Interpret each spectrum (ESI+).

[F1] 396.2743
+++ above 33% of base peak at m/z 74.0970; 86.0605.
++ 8-33% at m/z 57.0704 [C4H9+]; 81.0704 [C6H9+]; 93.0701 [C7H9+]; 95.0859 [C7H11+]; 107.0858 [C8H11+]; 121.1013; 136.0617; 147.0804 [C10H11O+]; 161.0959 [C11H13O+]; 187.1116 [C13H15O+].
+ below 8% at m/z 60.0450; 69.0703 [C5H9+]; 75.1003; 105.0700 [C8H9+]; 109.1015 [C8H13+]; 119.0854 [C9H11+]; 133.1012; 145.1008; 159.1166; 185.0961 [C13H13O+]; 265.1595 [C19H21O+]; 396.2738 [C22H38NO5+ (precursor)].
ID: Composition C22H38NO5+; not identified further. Retention time: 6.6 min.

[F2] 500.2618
+++ above 33% of base peak at m/z 60.0451 [C2H6NO+]; 74.0970 [C4H12N+]; 107.0857 [C8H11+]; 136.0616; 251.1793 [C19H23+]; 269.1895 [C19H25O+].
++ 8-33% at m/z 57.0707 [C4H9+]; 81.0705 [C6H9+]; 93.0703; 95.0859 [C7H11+]; 105.0699 [C8H9+]; 109.1014 [C8H13+]; 119.0856 [C9H11+]; 121.1014; 131.0851; 133.1012; 143.0859; 145.1013; 147.0801 [C10H11O+]; 147.1165; 157.1009; 159.1169; 161.0961 [C11H13O+]; 173.1323; 185.1325 [C14H17+]; 311.1990 [C19H26F3+]; 329.2085; 381.2041.
ID: Level 4: C27H32F3N5O | [M+H]+. Retention time: 6.6 min.

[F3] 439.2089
+++ above 33% of base peak at m/z 74.0970; 136.0618; 421.1979 [C24H30NaO5+ loss of H2O]; 439.2085 [C24H32NaO6+ (precursor)].
++ 8-33% at m/z 81.0704 [C6H9+]; 95.0859 [C7H11+]; 107.0858 [C8H11+]; 121.1013; 173.1323; 422.2018.
+ below 8% at m/z 57.0705 [C4H9+]; 60.0451; 93.0702 [C7H9+]; 105.0701 [C8H9+]; 109.1014 [C8H13+]; 119.0855 [C9H11+]; 131.0853; 133.1012; 145.1011; 147.1167; 157.1016; 159.1164; 161.1325 [C12H17+]; 171.1167; 185.1326 [C14H17+]; 195.1166 [C15H15+]; 381.2063 [C24H29O4+ loss of H3NaO2]; 398.2318.
ID: C24H32NaO6+; most likely C24H32O6 as [M+Na]+. No structure assigned. Retention time: 6.6 min.

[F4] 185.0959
+++ above 33% of base peak at m/z 129.0700 [C10H9+ loss of C3H4O]; 185.0961 [C13H13O+ (precursor)].
++ 8-33% at m/z 60.0451; 81.0702 [C6H9+]; 88.0219; 105.0336 [C7H5O+ loss of C6H8]; 117.0703 [C9H9+ loss of C4H4O]; 128.0620 [C10H8+•]; 131.0855; 142.0776 [C11H10+•]; 143.0856 [C11H11+ loss of C2H2O]; 145.1014; 157.1013; 159.0807 [C11H11O+ loss of C2H2]; 159.1167; 167.0560; 170.1087.
+ below 8% at m/z 57.0707; 69.0340 [C4H5O+]; 84.9602; 105.0704 [C8H9+ loss of C5H4O]; 107.0857; 109.1018; 115.0543 [C9H7+ loss of C4H6O]; 130.0731; 145.0650 [C10H9O+ loss of C3H4]; 160.0971; 169.1013.
ID: Composition C13H13O+; not identified further. Retention time: 6.6 min.

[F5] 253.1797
+++ above 33% of base peak at m/z 81.0704 [C6H9+]; 95.0859 [C7H11+]; 147.1168; 155.0855 [C12H11+ loss of C3H14O3]; 197.1326.
++ 8-33% at m/z 57.0703 [C4H9+]; 60.0452; 67.0547 [C5H7+]; 69.0704 [C5H9+]; 85.0654 [C5H9O+]; 93.0701 [C7H9+]; 105.0699 [C8H9+]; 107.0857 [C8H11+]; 109.1015 [C8H13+]; 119.0856 [C9H11+]; 121.1013; 131.0857; 133.1011; 143.0858; 145.1014; 157.1007; 159.1166; 169.1016 [C13H13+ loss of C2H12O3]; 171.1173; 173.1326; 185.1317; 199.1488 [C15H19+ loss of 3 H2O]; 211.1478.
ID: Composition C15H25O3+; not identified further. Retention time: 6.6 min.

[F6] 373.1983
+++ above 33% of base peak at m/z 60.0451; 95.0859 [C7H11+]; 109.1014 [C8H13+]; 133.1012; 173.1325; 229.1949 [C17H25+]; 271.2050 [C19H27O+]; 373.1982 [C20H30NaO5+ (precursor)].
++ 8-33% at m/z 74.0970; 81.0704 [C6H9+]; 107.0858 [C8H11+]; 119.0858 [C9H11+]; 121.1012; 131.0855; 145.1011; 147.1168; 149.0961 [C10H13O+]; 159.1168; 189.1274 [C13H17O+]; 197.1326 [C15H17+]; 201.1277 [C14H17O+]; 213.1638 [C16H21+]; 225.1637 [C17H21+]; 253.1949 [C19H25+]; 255.2106 [C19H27+]; 269.1899 [C19H25O+]; 299.2003 [C20H27O2+ loss of H3NaO3]; 317.2108.
ID: C20H30NaO5+; most likely C20H30O5 as [M+Na]+. No structure assigned. Retention time: 6.7 min.

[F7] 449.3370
+++ above 33% of base peak at m/z 74.0970 [C4H12N+]; 136.0618.
++ 8-33% at m/z 57.0706 [C4H9+]; 60.0451 [C2H6NO+]; 95.0859 [C7H11+]; 107.0858 [C8H11+]; 109.1013 [C8H13+]; 133.1010; 229.1947 [C17H25+]; 271.2047; 317.2099.
+ below 8% at m/z 81.0704 [C6H9+]; 93.0702 [C7H9+]; 105.0702 [C8H9+]; 119.0856 [C9H11+]; 121.1014; 131.0853; 145.1014; 147.1169; 149.0962 [C10H13O+]; 161.0961 [C11H13O+]; 173.1324; 269.1894; 272.2080; 299.2000; 376.2475.
ID: Composition C26H45N2O4+; not identified further. Another ion of the same compound would help confirm this. Retention time: 6.7 min.

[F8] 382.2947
+++ above 33% of base peak at m/z 74.0970 [C4H12N+]; 191.1794 [C14H23+].
++ 8-33% at m/z 57.0706 [C4H9+]; 60.0450 [C2H6NO+]; 81.0705 [C6H9+]; 86.0605 [C4H8NO+]; 93.0703 [C7H9+]; 95.0859 [C7H11+]; 107.0857 [C8H11+]; 109.1014 [C8H13+]; 119.0857 [C9H11+]; 121.1015; 133.1012; 135.1164; 136.0616; 149.1329 [C11H17+]; 217.1085; 364.2831; 382.2942 [C22H40NO4+ (precursor)].
+ below 8% at m/z 69.0704 [C5H9+]; 102.0553 [C4H8NO2+]; 105.0702 [C8H9+]; 123.1170; 131.0858; 137.1324 [C10H17+]; 145.1010; 159.1169; 192.1826.
ID: Composition C22H40NO4+; not identified further. Retention time: 6.7 min.

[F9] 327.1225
+++ above 33% of base peak at m/z 269.1892; 297.0755 [C17H13O5+ loss of C2H6]; 312.0988 [C18H16O5+•]; 327.1223 [C19H19O5+ (precursor)].
++ 8-33% at m/z 93.0703 [C7H9+]; 95.0859 [C7H11+]; 107.0858 [C8H11+]; 109.1014 [C8H13+]; 121.1014; 147.0805 [C10H11O+]; 161.0961 [C11H13O+]; 187.1117 [C13H15O+]; 195.1167 [C15H15+]; 213.1272 [C15H17O+]; 241.1949; 251.1794; 254.1663; 270.1926; 294.0884 [C18H14O4+•]; 298.0784; 313.1024.
+ below 8% at m/z 74.0970; 81.0705 [C6H9+]; 131.0853; 145.0648 [C10H9O+]; 145.1012; 209.1322 [C16H17+]; 269.1540.
ID: C19H19O5+; most likely C19H18O5 as [M+H]+. No structure assigned. Retention time: 6.8 min.

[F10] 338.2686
+++ above 33% of base peak at m/z 60.0450 [C2H6NO+]; 74.0970 [C4H12N+]; 81.0704 [C6H9+]; 95.0859 [C7H11+]; 109.1015 [C8H13+]; 241.1947 [C18H25+ loss of C2H11NO3]; 259.2057 [C18H27O+ loss of C2H9NO2]; 287.1996; 296.2578; 305.2105.
++ 8-33% at m/z 67.0548 [C5H7+]; 69.0704 [C5H9+]; 93.0704 [C7H9+]; 105.0704 [C8H9+]; 107.0856 [C8H11+]; 119.0861 [C9H11+]; 121.1013; 123.1169; 133.1012; 135.1163; 136.0618; 147.1167; 173.1326; 277.2160 [C18H29O2+ loss of C2H7NO]; 278.2476 [C18H32NO+ loss of C2H4O2]; 306.2127; 306.2783; 338.2651.
ID: Composition C20H36NO3+; not identified further. Retention time: 6.8 min.

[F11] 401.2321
+++ above 33% of base peak at m/z 123.1169; 145.0647 [C10H9O+].
++ 8-33% at m/z 74.0970; 81.0704 [C6H9+]; 95.0859 [C7H11+]; 131.0856; 136.0618; 145.1010; 146.0681; 147.0806 [C10H11O+]; 161.0959 [C11H13O+]; 187.1116 [C13H15O+]; 283.2052 [C20H27O+].
+ below 8% at m/z 67.0548 [C5H7+]; 101.0237 [C4H5O3+]; 105.0702 [C8H9+]; 109.1016 [C8H13+]; 121.1014; 124.1203; 133.1012; 147.1169; 159.1168; 173.0961 [C12H13O+]; 175.1117 [C12H15O+]; 201.1273 [C14H17O+]; 209.1325 [C16H17+]; 265.1948 [C20H25+]; 401.2327 [C24H33O5+ (precursor)].
ID: Composition C24H33O5+; not identified further. Retention time: 6.8 min.

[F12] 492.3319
+++ above 33% of base peak at m/z 74.0970.
++ 8-33% at m/z 57.0706 [C4H9+]; 81.0703 [C6H9+]; 123.1170; 136.0618; 145.0648 [C10H9O+]; 187.1118 [C13H15O+]; 283.2053 [C20H27O+]; 401.2317.
+ below 8% at m/z 60.0451; 75.1002; 93.0704 [C7H9+]; 95.0860 [C7H11+]; 107.0859 [C8H11+]; 109.1015 [C8H13+]; 119.0856 [C9H11+]; 121.1015; 133.1012; 145.1011; 147.0805 [C10H11O+]; 159.1167; 161.0958 [C11H13O+]; 164.0932; 201.1271 [C14H17O+]; 265.1944; 284.2086; 402.2350.
ID: Composition C28H46NO6+; not identified further. Retention time: 6.8 min.

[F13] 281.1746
+++ above 33% of base peak at m/z 123.0442 [C7H7O2+]; 263.1639 [C16H23O3+ loss of H2O].
++ 8-33% at m/z 55.0549 [C4H7+]; 149.0597 [C9H9O2+]; 161.0597; 163.0753 [C10H11O2+]; 165.0547 [C9H9O3+]; 175.0754; 264.1675; 281.1745 [C16H25O4+ (precursor)].
+ below 8% at m/z 57.0705 [C4H9+]; 69.0706 [C5H9+]; 81.0704; 83.0861 [C6H11+]; 95.0859; 97.1017 [C7H13+]; 124.0474; 137.0598 [C8H9O2+]; 151.0390 [C8H7O3+]; 167.0337 [C8H7O4+]; 235.1699 [C15H23O2+ loss of CH2O2]; 245.1541 [C16H21O2+ loss of 2 H2O].
ID: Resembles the [M+H]+ spectrum of 2-hydroxy-6-nonylbenzoic acid (CCCCCCCCCc1cccc(O)c1C(=O)O, m/z 265.1798); the precursor differs by +O. Formula C16H24O4, [M+H]+. Suggests an extra oxygen (hydroxylated or oxidized form). The link is tentative. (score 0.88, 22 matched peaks). Retention time: 6.8 min.

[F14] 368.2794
+++ above 33% of base peak at m/z 74.0970.
++ 8-33% at m/z 57.0706 [C4H9+].
+ below 8% at m/z 60.0450; 75.1003; 81.0704 [C6H9+]; 95.0860 [C7H11+]; 105.0702 [C8H9+]; 107.0857 [C8H11+]; 119.0854 [C9H11+]; 121.1012; 133.1007; 145.1009; 173.1325; 251.1791 [C19H23+]; 328.2262.
ID: Composition C21H38NO4+; not identified further. Retention time: 6.9 min.

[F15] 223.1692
+++ above 33% of base peak at m/z 69.0704 [C5H9+]; 81.0704 [C6H9+]; 95.0859 [C7H11+]; 107.0858 [C8H11+]; 121.1013; 147.1167; 223.1690 [C14H23O2+ (precursor)].
++ 8-33% at m/z 71.0497 [C4H7O+]; 83.0860 [C6H11+]; 91.0547 [C7H7+]; 93.0703 [C7H9+]; 97.0651 [C6H9O+]; 99.0443 [C5H7O2+]; 105.0701 [C8H9+]; 109.1015 [C8H13+]; 119.0854 [C9H11+]; 131.0856; 135.1165; 137.1322 [C10H17+ loss of C4H6O2]; 145.1011; 149.0961 [C10H13O+ loss of C4H10O]; 155.0846; 155.9748; 165.1271 [C11H17O+ loss of C3H6O]; 169.1011; 177.1637 [C13H21+ loss of CH2O2]; 183.1168; 205.1586 [C14H21O+ loss of H2O].
ID: Composition C14H23O2+; not identified further. Retention time: 6.9 min.

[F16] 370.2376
+++ above 33% of base peak at m/z 328.2268 [C21H30NO2+ loss of C2H2O]; 330.2424.
++ 8-33% at m/z 60.0451 [C2H6NO+]; 74.0970 [C4H12N+]; 109.1015 [C8H13+]; 121.1013; 131.0856; 136.0619; 143.0855 [C11H11+]; 145.1013; 171.1168; 253.1948 [C19H25+]; 268.2060 [C19H26N+]; 313.2152; 329.2302; 331.2461; 370.2368 [C23H32NO3+ (precursor)].
+ below 8% at m/z 58.0658 [C3H8N+]; 81.0703 [C6H9+]; 95.0859 [C7H11+]; 107.0858 [C8H11+]; 147.1166; 157.1015; 213.1634 [C16H21+]; 251.1794 [C19H23+]; 254.1987; 267.1747 [C19H23O+]; 311.1994.
ID: Composition C23H32NO3+; not identified further. Retention time: 6.9 min.

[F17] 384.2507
+++ above 33% of base peak at m/z 185.0960 [C13H13O+].
++ 8-33% at m/z 74.0970 [C4H12N+]; 186.0993; 384.2498 [C22H35NNaO3+ (precursor)].
+ below 8% at m/z 129.0699 [C10H9+]; 171.0804 [C12H11O+]; 199.1119 [C14H15O+]; 211.1116 [C15H15O+]; 281.1903 [C20H25O+].
ID: Composition C22H35NNaO3+; not identified further. Another ion of the same compound would help confirm this. Retention time: 6.9 min.

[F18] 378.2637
+++ above 33% of base peak at m/z 74.0970 [C4H12N+].
++ 8-33% at m/z 57.0705 [C4H9+].
+ below 8% at m/z 75.1003; 95.0859 [C7H11+]; 107.0858 [C8H11+].
ID: Composition C22H36NO4+; not identified further. Retention time: 6.9 min.

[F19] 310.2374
+++ above 33% of base peak at m/z 60.0450 [C2H6NO+]; 191.1793 [C14H23+]; 238.1714 [C18H22+•]; 250.2163 [C16H28NO+ loss of C2H4O2]; 251.1784; 253.1948.
++ 8-33% at m/z 69.0704 [C5H9+]; 81.0704 [C6H9+]; 83.0860 [C6H11+]; 95.0860 [C7H11+]; 107.0858 [C8H11+]; 109.1014 [C8H13+]; 111.0807 [C7H11O+]; 121.1014; 131.0858; 145.1012; 155.0850 [C12H11+]; 157.1010; 171.1169; 183.1168; 195.1171; 197.1328 [C15H17+]; 209.1324; 211.1482 [C16H19+ loss of C2H13NO3]; 239.1762; 251.2218; 254.1979; 267.1741.
ID: Composition C18H32NO3+; not identified further. Retention time: 7.0 min.

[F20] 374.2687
+++ above 33% of base peak at m/z 74.0970; 147.1168; 255.2103 [C19H27+]; 315.2313 [C21H31O2+ loss of C2H5NO].
++ 8-33% at m/z 60.0450; 81.0704 [C6H9+]; 93.0705 [C7H9+]; 95.0858 [C7H11+]; 105.0703 [C8H9+]; 107.0858 [C8H11+]; 109.1014 [C8H13+]; 119.0857 [C9H11+]; 121.1013; 123.1169; 131.0856; 133.1012; 145.1011; 159.1168; 171.1165; 173.1324; 185.1324 [C14H17+]; 199.1480 [C15H19+]; 207.1377 [C13H19O2+]; 253.1947; 256.2136; 271.2052; 316.2346; 317.2087.
ID: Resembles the [M+CH3CN+H]+ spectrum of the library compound (C=CC1(C)C=C2C(O)CC3C(C)(C(=O)O)CCCC3(C)C2CC1, m/z 360.2533); the precursor differs by +CH2. Formula C21H32O3, [M+CH3CN+H]+. The link is tentative. Retention time: 7.1 min.

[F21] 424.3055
+++ above 33% of base peak at m/z 74.0970.
++ 8-33% at m/z 57.0706 [C4H9+]; 167.1065 [C10H15O2+].
+ below 8% at m/z 75.1002; 81.0703 [C6H9+]; 93.0704 [C7H9+]; 107.0858 [C8H11+]; 136.0618; 287.2003.
ID: Composition C24H42NO5+; not identified further. Retention time: 7.1 min.

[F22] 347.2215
+++ above 33% of base peak at m/z 187.1117 [C13H15O+]; 251.1792 [C19H23+ loss of C2H8O4]; 269.1900 [C19H25O+ loss of C2H6O3]; 287.2005 [C19H27O2+ loss of C2H4O2]; 329.2108 [C21H29O3+ loss of H2O]; 347.2216 [C21H31O4+ (precursor)].
++ 8-33% at m/z 81.0704 [C6H9+]; 93.0704 [C7H9+]; 95.0859 [C7H11+]; 107.0858 [C8H11+]; 109.1014 [C8H13+]; 119.0857 [C9H11+]; 121.1013; 133.1011; 145.0648 [C10H9O+]; 145.1011; 147.0805 [C10H11O+]; 147.1167; 159.1169; 161.0961 [C11H13O+]; 163.1481 [C12H19+]; 189.1278 [C13H17O+]; 213.1276 [C15H17O+]; 241.1949 [C18H25+]; 252.1827; 254.1662 [C18H22O+•]; 270.1936; 330.2141.
ID: C21H31O4+; most likely C21H30O4 as [M+H]+. No structure assigned. Retention time: 7.1 min.

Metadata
Source given for the study: environmental samples
MS platform: Q Exactive HF
Preparation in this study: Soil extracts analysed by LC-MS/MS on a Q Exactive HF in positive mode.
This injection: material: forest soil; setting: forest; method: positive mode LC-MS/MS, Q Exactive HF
Dataset: Tuebingen Forest Soil Meta-Metabolome
Accession: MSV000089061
